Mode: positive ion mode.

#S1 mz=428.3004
strong (>30%): 84.044 [C4H6NO+] 95.085 [C7H11+] 130.050 [C5H8NO3+]
medium (5-30%): 69.070 [C5H9+] 81.070 [C6H9+] 83.085 [C6H11+] 97.101 [C7H13+] 109.101 [C8H13+] 111.044 [C6H7O2+] 129.055 [C6H9O3+]
Assignment: Likely formula C23H41NO6 ([M+H]+, ion C23H42NO6+). (p = 0.92). It comes off at 361 s.

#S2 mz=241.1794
strong (>30%): 69.070 [C5H9+] 97.065 [C6H9O+] 113.060 [C6H9O2+] 125.060 [C7H9O2+] 195.174 [C13H23O+] 223.169 [C14H23O2+]
medium (5-30%): 57.070 [C4H9+] 95.085 [C7H11+] 121.101 [C9H13+] 177.164 [C13H21+]
Assignment: Likely formula C14H24O3 ([M+H]+, ion C14H25O3+). (p = 0.84). It comes off at 360 s.

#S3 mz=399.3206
strong (>30%): 72.081 [C4H10N+] 95.085 [C7H11+] 101.060 [C5H9O2+] 111.044 [C6H7O2+] 129.054 [C6H9O3+] 199.144 [C10H19N2O2+] 200.128 [C10H18NO3+] 240.232 [C15H30NO+] 381.311 [C22H41N2O3+]
medium (5-30%): 147.065 [C6H11O4+]
Assignment: Likely formula C22H42N2O4 ([M+H]+, ion C22H43N2O4+). (p = 0.91). It comes off at 362 s.

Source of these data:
Source given for the study: built environment
Mass spectrometer: Q Exactive
Study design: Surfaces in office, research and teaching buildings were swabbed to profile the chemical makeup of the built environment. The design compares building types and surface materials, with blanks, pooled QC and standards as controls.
This injection: material: metal surface swab; setting: research building; surface location: door_handle_lab; method: C18 positive ESI Q Exactive Plus; extract: 50% ethanol
Dataset: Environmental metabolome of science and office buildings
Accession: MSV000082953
